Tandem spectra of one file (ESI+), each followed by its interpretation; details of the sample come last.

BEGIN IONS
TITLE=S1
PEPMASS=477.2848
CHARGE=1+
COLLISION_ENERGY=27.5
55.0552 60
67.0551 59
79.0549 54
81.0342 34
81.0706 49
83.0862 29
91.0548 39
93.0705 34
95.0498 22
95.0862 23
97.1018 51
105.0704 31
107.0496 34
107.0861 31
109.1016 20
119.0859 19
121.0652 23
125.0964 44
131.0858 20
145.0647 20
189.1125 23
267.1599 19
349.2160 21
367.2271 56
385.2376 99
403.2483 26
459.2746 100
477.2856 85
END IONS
Ion formula C27H41O7+; adduct and structure open. Estimated probability 0.95.
Peak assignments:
m/z 55.0552 C4H7+
m/z 67.0551 C5H7+
m/z 79.0549 C6H7+
m/z 81.0342 C5H5O+
m/z 81.0706 C6H9+
m/z 83.0862 C6H11+
m/z 91.0548 C7H7+
m/z 93.0705 C7H9+
m/z 95.0498 C6H7O+
m/z 95.0862 C7H11+
m/z 97.1018 C7H13+
m/z 105.0704 C8H9+
m/z 107.0496 C7H7O+
m/z 107.0861 C8H11+
m/z 109.1016 C8H13+
m/z 119.0859 C9H11+
m/z 121.0652 C8H9O+
m/z 125.0964 C8H13O+
m/z 131.0858 C10H11+
m/z 145.0647 C10H9O+
m/z 189.1125 C9H17O4+
m/z 267.1599 C15H23O4+
m/z 367.2271 C24H31O3+ loss of C3H10O4
m/z 385.2376 C24H33O4+ loss of C3H8O3
m/z 403.2483 C24H35O5+ loss of C3H6O2
m/z 459.2746 C27H39O6+ loss of H2O
m/z 477.2856 precursor

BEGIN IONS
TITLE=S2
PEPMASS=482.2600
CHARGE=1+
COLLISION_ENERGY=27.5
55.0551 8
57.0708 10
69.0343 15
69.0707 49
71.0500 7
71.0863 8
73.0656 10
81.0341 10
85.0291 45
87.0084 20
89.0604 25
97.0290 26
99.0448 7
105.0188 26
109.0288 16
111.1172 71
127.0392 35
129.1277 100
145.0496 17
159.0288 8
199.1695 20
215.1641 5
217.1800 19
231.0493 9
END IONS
Ion C21H40NO11+, likely [M+NH4]+ of C21H36O11; structure open. Estimated probability 0.95.
Peak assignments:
m/z 55.0551 C4H7+
m/z 57.0708 C4H9+
m/z 69.0343 C4H5O+
m/z 69.0707 C5H9+
m/z 71.0500 C4H7O+
m/z 71.0863 C5H11+
m/z 73.0656 C4H9O+
m/z 81.0341 C5H5O+
m/z 85.0291 C4H5O2+
m/z 87.0084 C3H3O3+
m/z 89.0604 C4H9O2+
m/z 97.0290 C5H5O2+
m/z 99.0448 C5H7O2+
m/z 105.0188 C3H5O4+
m/z 109.0288 C6H5O2+
m/z 111.1172 C8H15+
m/z 127.0392 C6H7O3+
m/z 129.1277 C8H17O+
m/z 145.0496 C6H9O4+
m/z 159.0288 C6H7O5+
m/z 199.1695 C12H23O2+
m/z 215.1641 C12H23O3+
m/z 217.1800 C12H25O3+

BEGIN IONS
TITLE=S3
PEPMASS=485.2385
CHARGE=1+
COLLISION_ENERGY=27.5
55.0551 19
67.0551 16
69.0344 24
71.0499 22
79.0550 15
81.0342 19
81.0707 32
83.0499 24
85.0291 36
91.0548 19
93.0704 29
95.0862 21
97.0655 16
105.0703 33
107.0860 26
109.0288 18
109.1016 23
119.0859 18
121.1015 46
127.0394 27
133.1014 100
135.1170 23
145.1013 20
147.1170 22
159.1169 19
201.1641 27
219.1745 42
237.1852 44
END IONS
Ion formula C24H37O10+; adduct and structure open. Estimated probability 0.98.
Peak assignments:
m/z 55.0551 C4H7+
m/z 67.0551 C5H7+
m/z 69.0344 C4H5O+
m/z 71.0499 C4H7O+
m/z 79.0550 C6H7+
m/z 81.0342 C5H5O+
m/z 81.0707 C6H9+
m/z 83.0499 C5H7O+
m/z 85.0291 C4H5O2+
m/z 91.0548 C7H7+
m/z 93.0704 C7H9+
m/z 95.0862 C7H11+
m/z 97.0655 C6H9O+
m/z 105.0703 C8H9+
m/z 107.0860 C8H11+
m/z 109.0288 C6H5O2+
m/z 109.1016 C8H13+
m/z 119.0859 C9H11+
m/z 121.1015 C9H13+
m/z 127.0394 C6H7O3+
m/z 133.1014 C10H13+
m/z 135.1170 C10H15+
m/z 145.1013 C11H13+
m/z 147.1170 C11H15+
m/z 159.1169 C12H15+
m/z 201.1641 C15H21+
m/z 219.1745 C15H23O+
m/z 237.1852 C15H25O2+

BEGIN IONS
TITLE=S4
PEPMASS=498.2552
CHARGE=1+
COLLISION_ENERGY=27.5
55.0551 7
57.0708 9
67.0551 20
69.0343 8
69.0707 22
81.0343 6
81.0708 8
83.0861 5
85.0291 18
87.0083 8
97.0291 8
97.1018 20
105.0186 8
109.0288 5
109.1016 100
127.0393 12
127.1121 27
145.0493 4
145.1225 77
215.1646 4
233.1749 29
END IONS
Ion C21H40NO12+, likely [M+NH4]+ of C21H36O12; structure open. Estimated probability 0.99.
Peak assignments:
m/z 55.0551 C4H7+
m/z 57.0708 C4H9+
m/z 67.0551 C5H7+
m/z 69.0343 C4H5O+
m/z 69.0707 C5H9+
m/z 81.0343 C5H5O+
m/z 81.0708 C6H9+
m/z 83.0861 C6H11+
m/z 85.0291 C4H5O2+
m/z 87.0083 C3H3O3+
m/z 97.0291 C5H5O2+
m/z 97.1018 C7H13+
m/z 105.0186 C3H5O4+
m/z 109.0288 C6H5O2+
m/z 109.1016 C8H13+
m/z 127.0393 C6H7O3+
m/z 127.1121 C8H15O+
m/z 145.0493 C6H9O4+
m/z 145.1225 C8H17O2+
m/z 215.1646 C12H23O3+
m/z 233.1749 C12H25O4+

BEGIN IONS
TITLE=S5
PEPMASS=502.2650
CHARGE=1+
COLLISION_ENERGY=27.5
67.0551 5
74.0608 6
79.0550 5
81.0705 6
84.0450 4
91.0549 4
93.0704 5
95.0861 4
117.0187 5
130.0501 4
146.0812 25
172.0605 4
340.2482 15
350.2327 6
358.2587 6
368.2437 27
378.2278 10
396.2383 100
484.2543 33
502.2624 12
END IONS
Best ion formula, uncertain: C24H40NO10+. Estimated probability 0.84.
Peak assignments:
m/z 67.0551 C5H7+
m/z 74.0608 C3H8NO+
m/z 79.0550 C6H7+
m/z 81.0705 C6H9+
m/z 84.0450 C4H6NO+
m/z 91.0549 C7H7+
m/z 93.0704 C7H9+
m/z 95.0861 C7H11+
m/z 117.0187 C4H5O4+
m/z 130.0501 C5H8NO3+
m/z 146.0812 C6H12NO3+
m/z 172.0605 C7H10NO4+
m/z 350.2327 C20H32NO4+ loss of C4H8O6
m/z 368.2437 C20H34NO5+ loss of C4H6O5
m/z 378.2278 C21H32NO5+ loss of C3H8O5
m/z 396.2383 C21H34NO6+ loss of C3H6O4
m/z 484.2543 C24H38NO9+ loss of H2O
m/z 502.2624 precursor

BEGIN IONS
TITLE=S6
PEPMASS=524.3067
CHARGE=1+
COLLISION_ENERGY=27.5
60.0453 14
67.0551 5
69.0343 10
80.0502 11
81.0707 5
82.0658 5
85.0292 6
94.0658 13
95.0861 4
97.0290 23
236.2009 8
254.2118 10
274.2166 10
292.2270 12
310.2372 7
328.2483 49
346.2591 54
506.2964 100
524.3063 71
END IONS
Ion C24H46NO11+, likely [M+H]+ of C24H45NO11; structure open. Estimated probability 0.96.
Peak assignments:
m/z 60.0453 C2H6NO+
m/z 67.0551 C5H7+
m/z 69.0343 C4H5O+
m/z 80.0502 C5H6N+
m/z 81.0707 C6H9+
m/z 82.0658 C5H8N+
m/z 85.0292 C4H5O2+
m/z 94.0658 C6H8N+
m/z 95.0861 C7H11+
m/z 97.0290 C5H5O2+
m/z 236.2009 C15H26NO+
m/z 254.2118 C15H28NO2+
m/z 274.2166 C18H28NO+
m/z 328.2483 C18H34NO4+ loss of C6H12O7
m/z 346.2591 C18H36NO5+ loss of C6H10O6
m/z 506.2964 C24H44NO10+ loss of H2O
m/z 524.3063 precursor

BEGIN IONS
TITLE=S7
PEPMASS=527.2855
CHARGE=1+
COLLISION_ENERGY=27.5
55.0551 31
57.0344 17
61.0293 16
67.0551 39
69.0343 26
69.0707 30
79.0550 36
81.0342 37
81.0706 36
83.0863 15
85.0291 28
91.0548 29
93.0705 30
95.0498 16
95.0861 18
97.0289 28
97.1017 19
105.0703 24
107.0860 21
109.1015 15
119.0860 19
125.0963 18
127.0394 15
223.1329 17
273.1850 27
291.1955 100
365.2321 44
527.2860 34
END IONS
Ion formula C27H43O10+; adduct and structure open. Estimated probability 0.93.
Peak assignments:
m/z 55.0551 C4H7+
m/z 57.0344 C3H5O+
m/z 61.0293 C2H5O2+
m/z 67.0551 C5H7+
m/z 69.0343 C4H5O+
m/z 69.0707 C5H9+
m/z 79.0550 C6H7+
m/z 81.0342 C5H5O+
m/z 81.0706 C6H9+
m/z 83.0863 C6H11+
m/z 85.0291 C4H5O2+
m/z 91.0548 C7H7+
m/z 93.0705 C7H9+
m/z 95.0498 C6H7O+
m/z 95.0861 C7H11+
m/z 97.0289 C5H5O2+
m/z 97.1017 C7H13+
m/z 105.0703 C8H9+
m/z 107.0860 C8H11+
m/z 109.1015 C8H13+
m/z 119.0860 C9H11+
m/z 125.0963 C8H13O+
m/z 127.0394 C6H7O3+
m/z 223.1329 C13H19O3+
m/z 273.1850 C18H25O2+
m/z 291.1955 C18H27O3+
m/z 527.2860 precursor

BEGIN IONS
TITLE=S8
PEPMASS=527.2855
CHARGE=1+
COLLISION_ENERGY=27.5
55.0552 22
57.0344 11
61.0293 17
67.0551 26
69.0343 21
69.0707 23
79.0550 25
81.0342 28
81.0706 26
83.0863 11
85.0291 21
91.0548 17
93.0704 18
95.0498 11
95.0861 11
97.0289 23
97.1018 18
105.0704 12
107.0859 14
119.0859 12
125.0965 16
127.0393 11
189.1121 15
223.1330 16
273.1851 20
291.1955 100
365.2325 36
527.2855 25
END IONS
Ion formula C27H43O10+; adduct and structure open. Estimated probability 0.93.
Peak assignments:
m/z 55.0552 C4H7+
m/z 57.0344 C3H5O+
m/z 61.0293 C2H5O2+
m/z 67.0551 C5H7+
m/z 69.0343 C4H5O+
m/z 69.0707 C5H9+
m/z 79.0550 C6H7+
m/z 81.0342 C5H5O+
m/z 81.0706 C6H9+
m/z 83.0863 C6H11+
m/z 85.0291 C4H5O2+
m/z 91.0548 C7H7+
m/z 93.0704 C7H9+
m/z 95.0498 C6H7O+
m/z 95.0861 C7H11+
m/z 97.0289 C5H5O2+
m/z 97.1018 C7H13+
m/z 105.0704 C8H9+
m/z 107.0859 C8H11+
m/z 119.0859 C9H11+
m/z 125.0965 C8H13O+
m/z 127.0393 C6H7O3+
m/z 189.1121 C9H17O4+
m/z 223.1330 C13H19O3+
m/z 273.1851 C18H25O2+
m/z 291.1955 C18H27O3+
m/z 365.2325 C21H33O5+ loss of C6H10O5
m/z 527.2855 precursor

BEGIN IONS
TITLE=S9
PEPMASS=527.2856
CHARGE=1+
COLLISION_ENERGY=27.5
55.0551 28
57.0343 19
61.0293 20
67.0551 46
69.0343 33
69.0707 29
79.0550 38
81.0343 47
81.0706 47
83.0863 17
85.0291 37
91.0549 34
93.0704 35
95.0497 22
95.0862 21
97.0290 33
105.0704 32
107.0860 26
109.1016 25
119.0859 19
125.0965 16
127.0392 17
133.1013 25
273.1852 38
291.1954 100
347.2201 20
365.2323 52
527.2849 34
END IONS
Ion formula C27H43O10+; adduct and structure open. Estimated probability 0.93.
Peak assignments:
m/z 55.0551 C4H7+
m/z 57.0343 C3H5O+
m/z 61.0293 C2H5O2+
m/z 67.0551 C5H7+
m/z 69.0343 C4H5O+
m/z 69.0707 C5H9+
m/z 79.0550 C6H7+
m/z 81.0343 C5H5O+
m/z 81.0706 C6H9+
m/z 83.0863 C6H11+
m/z 85.0291 C4H5O2+
m/z 91.0549 C7H7+
m/z 93.0704 C7H9+
m/z 95.0497 C6H7O+
m/z 95.0862 C7H11+
m/z 97.0290 C5H5O2+
m/z 105.0704 C8H9+
m/z 107.0860 C8H11+
m/z 109.1016 C8H13+
m/z 119.0859 C9H11+
m/z 125.0965 C8H13O+
m/z 127.0392 C6H7O3+
m/z 133.1013 C10H13+
m/z 273.1852 C18H25O2+
m/z 291.1954 C18H27O3+
m/z 365.2323 C21H33O5+ loss of C6H10O5
m/z 527.2849 precursor

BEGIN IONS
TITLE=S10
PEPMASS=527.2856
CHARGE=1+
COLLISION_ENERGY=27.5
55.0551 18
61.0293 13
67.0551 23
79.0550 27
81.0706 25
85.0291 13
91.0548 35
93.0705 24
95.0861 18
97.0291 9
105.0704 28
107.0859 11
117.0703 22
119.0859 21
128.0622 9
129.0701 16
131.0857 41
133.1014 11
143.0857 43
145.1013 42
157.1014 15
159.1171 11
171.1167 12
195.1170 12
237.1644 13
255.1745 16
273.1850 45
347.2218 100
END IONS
Ion formula C27H43O10+; adduct and structure open. Estimated probability 0.96.
Peak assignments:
m/z 55.0551 C4H7+
m/z 61.0293 C2H5O2+
m/z 67.0551 C5H7+
m/z 79.0550 C6H7+
m/z 81.0706 C6H9+
m/z 85.0291 C4H5O2+
m/z 91.0548 C7H7+
m/z 93.0705 C7H9+
m/z 95.0861 C7H11+
m/z 97.0291 C5H5O2+
m/z 105.0704 C8H9+
m/z 107.0859 C8H11+
m/z 117.0703 C9H9+
m/z 119.0859 C9H11+
m/z 129.0701 C10H9+
m/z 131.0857 C10H11+
m/z 133.1014 C10H13+
m/z 143.0857 C11H11+
m/z 145.1013 C11H13+
m/z 157.1014 C12H13+
m/z 159.1171 C12H15+
m/z 171.1167 C13H15+
m/z 195.1170 C15H15+
m/z 237.1644 C18H21+
m/z 255.1745 C18H23O+
m/z 273.1850 C18H25O2+
m/z 347.2218 C21H31O4+ loss of C6H12O6

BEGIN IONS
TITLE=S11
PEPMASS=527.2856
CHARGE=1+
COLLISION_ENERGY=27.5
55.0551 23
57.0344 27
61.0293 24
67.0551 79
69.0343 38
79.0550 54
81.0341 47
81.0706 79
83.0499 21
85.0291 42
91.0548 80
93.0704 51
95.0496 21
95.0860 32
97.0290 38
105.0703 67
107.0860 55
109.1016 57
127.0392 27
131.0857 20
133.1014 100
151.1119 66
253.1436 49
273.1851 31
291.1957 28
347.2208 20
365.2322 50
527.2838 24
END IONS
Ion formula C27H43O10+; adduct and structure open. Estimated probability 0.94.
Peak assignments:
m/z 55.0551 C4H7+
m/z 57.0344 C3H5O+
m/z 61.0293 C2H5O2+
m/z 67.0551 C5H7+
m/z 69.0343 C4H5O+
m/z 79.0550 C6H7+
m/z 81.0341 C5H5O+
m/z 81.0706 C6H9+
m/z 83.0499 C5H7O+
m/z 85.0291 C4H5O2+
m/z 91.0548 C7H7+
m/z 93.0704 C7H9+
m/z 95.0496 C6H7O+
m/z 95.0860 C7H11+
m/z 97.0290 C5H5O2+
m/z 105.0703 C8H9+
m/z 107.0860 C8H11+
m/z 109.1016 C8H13+
m/z 127.0392 C6H7O3+
m/z 131.0857 C10H11+
m/z 133.1014 C10H13+
m/z 151.1119 C10H15O+
m/z 253.1436 C14H21O4+
m/z 273.1851 C18H25O2+
m/z 291.1957 C18H27O3+
m/z 527.2838 precursor

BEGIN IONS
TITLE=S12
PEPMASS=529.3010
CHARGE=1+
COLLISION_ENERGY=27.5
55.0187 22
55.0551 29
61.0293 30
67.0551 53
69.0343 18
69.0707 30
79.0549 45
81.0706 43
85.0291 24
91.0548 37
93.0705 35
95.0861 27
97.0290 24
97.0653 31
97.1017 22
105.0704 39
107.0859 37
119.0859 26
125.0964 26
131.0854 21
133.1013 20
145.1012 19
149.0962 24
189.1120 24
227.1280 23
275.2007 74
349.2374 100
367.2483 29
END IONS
Ion formula C27H45O10+; adduct and structure open. Estimated probability 0.95.
Peak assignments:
m/z 55.0187 C3H3O+
m/z 55.0551 C4H7+
m/z 61.0293 C2H5O2+
m/z 67.0551 C5H7+
m/z 69.0343 C4H5O+
m/z 69.0707 C5H9+
m/z 79.0549 C6H7+
m/z 81.0706 C6H9+
m/z 85.0291 C4H5O2+
m/z 91.0548 C7H7+
m/z 93.0705 C7H9+
m/z 95.0861 C7H11+
m/z 97.0290 C5H5O2+
m/z 97.0653 C6H9O+
m/z 97.1017 C7H13+
m/z 105.0704 C8H9+
m/z 107.0859 C8H11+
m/z 119.0859 C9H11+
m/z 125.0964 C8H13O+
m/z 131.0854 C10H11+
m/z 133.1013 C10H13+
m/z 145.1012 C11H13+
m/z 149.0962 C10H13O+
m/z 189.1120 C9H17O4+
m/z 227.1280 C12H19O4+
m/z 275.2007 C18H27O2+
m/z 349.2374 C21H33O4+ loss of C6H12O6
m/z 367.2483 C21H35O5+ loss of C6H10O5
Chance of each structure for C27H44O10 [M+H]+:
CCC=CCC1C(=O)C=CC1CCCCCCCC(=O)OCC(O)COC1OC(CO)C(O)C(O)C1O, p=0.11
none of these, p=0.89

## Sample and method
Species named by the depositors: Broussonetia papyrifera
Acquired on: Q Exactive
Study: Reference metabolome of Broussonetia papyrifera, several tissues, redundant spectra removed
